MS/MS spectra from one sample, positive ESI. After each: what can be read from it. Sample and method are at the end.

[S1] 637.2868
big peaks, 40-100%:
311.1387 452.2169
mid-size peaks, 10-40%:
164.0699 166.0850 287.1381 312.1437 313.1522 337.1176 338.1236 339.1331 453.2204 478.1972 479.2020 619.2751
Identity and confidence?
Likely formula C33H40N4O9 ([M+H]+, ion C33H41N4O9+). tR 3.5 min.
Ranked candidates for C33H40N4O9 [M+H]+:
  CC1=C(CCC(=O)O)C(=Cc2[nH]c(CC3NC(=O)C(C(O)CO)=C3C)c(C)c2CCC(=O)O)N=C1C=C1NC(=O)C(C)=C1CCO (in silico), p=0.06
  Cc1c(C=O)[nH]c(Cc2[nH]c3c(c2C)C(=O)C(C(=O)O)C3c2[nH]c(CC3NC(=O)C(CO)C3C)c(C)c2CCC(=O)O)c1CCO (in silico), p=0.04
  other, p=0.90
Peak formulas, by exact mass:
  164.0699 C9H10NO2+
  166.0850 C9H12NO2+
  287.1381 C16H19N2O3+
  313.1522 C18H21N2O3+
  619.2751 C33H39N4O8+ loss of H2O

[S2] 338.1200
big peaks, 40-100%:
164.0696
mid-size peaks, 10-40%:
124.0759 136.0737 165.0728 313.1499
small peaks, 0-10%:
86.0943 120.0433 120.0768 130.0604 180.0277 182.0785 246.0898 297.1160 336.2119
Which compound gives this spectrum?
Unknown. tR 3.5 min.

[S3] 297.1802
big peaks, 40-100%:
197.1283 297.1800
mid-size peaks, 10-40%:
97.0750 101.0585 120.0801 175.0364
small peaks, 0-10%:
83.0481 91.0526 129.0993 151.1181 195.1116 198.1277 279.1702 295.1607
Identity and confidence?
Ion formula C15H25N2O4+; adduct and structure open. tR 2.3 min.
Peak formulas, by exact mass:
  83.0481 C5H7O+
  91.0526 C7H7+
  97.0750 C5H9N2+
  101.0585 C5H9O2+
  120.0801 C8H10N+
  195.1116 C10H15N2O2+
  197.1283 C10H17N2O2+
  198.1277 C14H16N+ loss of CH9NO4
  279.1702 C15H23N2O3+ loss of H2O
  297.1800 C15H25N2O4+ (precursor)

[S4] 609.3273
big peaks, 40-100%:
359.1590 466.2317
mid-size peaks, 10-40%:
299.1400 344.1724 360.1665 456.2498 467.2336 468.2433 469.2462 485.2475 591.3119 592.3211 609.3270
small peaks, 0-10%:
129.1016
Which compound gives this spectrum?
Likely formula C33H44N4O7 ([M+H]+, ion C33H45N4O7+). Class: Tetrapyrroles and derivatives. tR 3.9 min.
Peak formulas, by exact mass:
  129.1016 C6H13N2O+
  299.1400 C22H19O+
  344.1724 C22H22N3O+
  360.1665 C22H22N3O2+
  456.2498 C30H34NO3+
  468.2433 C26H34N3O5+
  485.2475 C28H37O7+
  591.3119 C33H43N4O6+ loss of H2O
  609.3270 C33H45N4O7+ (precursor)

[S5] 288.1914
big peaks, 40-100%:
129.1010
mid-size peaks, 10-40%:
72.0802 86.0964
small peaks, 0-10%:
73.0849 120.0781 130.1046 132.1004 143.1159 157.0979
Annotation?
Likely formula C13H25N3O4 ([M+H]+, ion C13H26N3O4+). Class: Carboxylic acids and derivatives. tR 2.3 min.
Ranked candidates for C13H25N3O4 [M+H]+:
  Gly-Val-Leu, CC(C)CC(NC(=O)C(NC(=O)CN)C(C)C)C(=O)O, p=0.32
  Gly-Val-Ile, CCC(C)C(NC(=O)C(NC(=O)CN)C(C)C)C(=O)O, p=0.07
  other, p=0.61
Peak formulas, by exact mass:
  72.0802 C4H10N+
  86.0964 C5H12N+
  129.1010 C6H13N2O+

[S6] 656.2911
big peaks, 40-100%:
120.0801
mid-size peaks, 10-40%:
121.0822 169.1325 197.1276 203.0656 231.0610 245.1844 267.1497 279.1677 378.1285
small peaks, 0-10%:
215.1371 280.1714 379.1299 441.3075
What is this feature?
No confident match or formula. tR 4.0 min.

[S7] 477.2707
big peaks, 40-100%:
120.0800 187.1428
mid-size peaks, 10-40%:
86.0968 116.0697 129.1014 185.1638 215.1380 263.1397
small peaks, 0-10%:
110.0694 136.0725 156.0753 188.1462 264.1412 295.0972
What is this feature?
Likely formula C24H36N4O6 ([M+H]+, ion C24H37N4O6+). Class: Polypeptides. tR 3.4 min.
Ranked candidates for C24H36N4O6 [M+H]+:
  CCC(C)C(NC(=O)C(N)C(C)O)C(=O)NC(Cc1ccccc1)C(=O)N1CCCC1C(=O)O (in silico), p=0.13
  CC(C)CC(NC(=O)C(N)C(C)O)C(=O)NC(Cc1ccccc1)C(=O)N1CCCC1C(=O)O (in silico), p=0.08
  other, p=0.79
Peak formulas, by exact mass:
  86.0968 C5H12N+
  110.0694 C5H8N3+
  116.0697 C5H10NO2+
  120.0800 C8H10N+
  129.1014 C6H13N2O+
  156.0753 C6H10N3O2+
  185.1638 C10H21N2O+
  187.1428 C9H19N2O2+
  215.1380 C10H19N2O3+

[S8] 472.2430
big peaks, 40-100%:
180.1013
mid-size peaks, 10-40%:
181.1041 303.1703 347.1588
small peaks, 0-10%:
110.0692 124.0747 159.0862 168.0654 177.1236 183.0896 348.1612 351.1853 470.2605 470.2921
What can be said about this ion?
Not annotated. tR 4.1 min.

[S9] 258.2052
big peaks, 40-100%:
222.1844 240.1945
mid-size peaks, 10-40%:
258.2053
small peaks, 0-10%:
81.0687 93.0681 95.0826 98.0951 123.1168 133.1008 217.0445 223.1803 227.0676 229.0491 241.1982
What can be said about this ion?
Likely formula C14H27NO3 ([M+H]+, ion C14H28NO3+). tR 3.0 min.
Ranked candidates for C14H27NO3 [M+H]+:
  CC1NC(CCCCCCCC(=O)O)CCC1O, p=0.21
  other, p=0.79
Peak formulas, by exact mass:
  81.0687 C6H9+
  222.1844 C14H24NO+ loss of 2 H2O
  240.1945 C14H26NO2+ loss of H2O
  258.2053 C14H28NO3+ (precursor)

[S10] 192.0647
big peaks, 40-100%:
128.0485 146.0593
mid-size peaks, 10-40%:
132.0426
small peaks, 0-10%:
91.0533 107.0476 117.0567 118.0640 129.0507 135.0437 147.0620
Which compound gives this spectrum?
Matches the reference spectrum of (2-oxo-2,3-dihydro-1H-indol-3-yl)acetic acid. Formula C10H9NO3, ion [M+H]+, structure C(C(=O)O)C1C(=O)Nc2ccccc21. Could also be 2-oxo-1,2,3,4-tetrahydroquinoline-4-carboxylic acid (O=C1CC(C(=O)O)c2ccccc2N1). Class: Indoles and derivatives. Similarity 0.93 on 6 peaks. tR 2.4 min.
Peak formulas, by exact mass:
  91.0533 C7H7+
  118.0640 C8H8N+ loss of C2H2O3
  128.0485 C9H6N+ loss of CH2O2 + H2O
  132.0426 C8H6NO+ loss of C2H4O2
  146.0593 C9H8NO+ loss of CH2O2

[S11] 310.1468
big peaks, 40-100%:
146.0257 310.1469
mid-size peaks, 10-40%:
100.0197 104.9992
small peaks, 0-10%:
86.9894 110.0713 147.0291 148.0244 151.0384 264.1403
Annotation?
Tentative composition C16H24NO3S+. tR 2.3 min.
Ranked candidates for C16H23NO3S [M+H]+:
  CCC(C)(C)c1ccc(OCC2NC(C(=O)O)CS2)cc1, p=0.10
  Cc1ccc(C(C)(C)C)c(OCC2NC(C(=O)O)CS2)c1, p=0.08
  other, p=0.82
Peak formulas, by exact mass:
  100.0197 C4H6NS+
  104.9992 C3H5O2S+
  146.0257 C5H8NO2S+
  310.1469 C16H24NO3S+ (precursor)

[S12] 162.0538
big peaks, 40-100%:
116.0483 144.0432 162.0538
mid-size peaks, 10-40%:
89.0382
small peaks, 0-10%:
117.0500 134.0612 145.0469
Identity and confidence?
Likely formula C9H7NO2 ([M+H]+, ion C9H8NO2+). tR 2.6 min.
Ranked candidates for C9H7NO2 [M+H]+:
  2,4-Quinolinediol, Oc1cc(O)c2ccccc2n1, p=0.21
  2,8-Quinolinediol, O=c1ccc2cccc(O)c2[nH]1, p=0.06
  quinoline-2,6-diol, Oc1ccc2nc(O)ccc2c1, p=0.04
  7-hydroxy-1H-quinolin-2-one, O=c1ccc2ccc(O)cc2[nH]1, p=0.04
  other, p=0.65
Peak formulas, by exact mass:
  89.0382 C7H5+ loss of C2H3NO2
  116.0483 C8H6N+ loss of CH2O2
  144.0432 C9H6NO+ loss of H2O
  162.0538 C9H8NO2+ (precursor)

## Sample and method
Organism: Mus musculus
Mass spectrometer: maXis
Method: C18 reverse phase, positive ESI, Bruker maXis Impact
Extract: 50% methanol
Sex: male
Material: feces
Treatment: Salmonella infection
Health: healthy
Time: day 10
Dataset: SEED - Mouse Fecal Samples
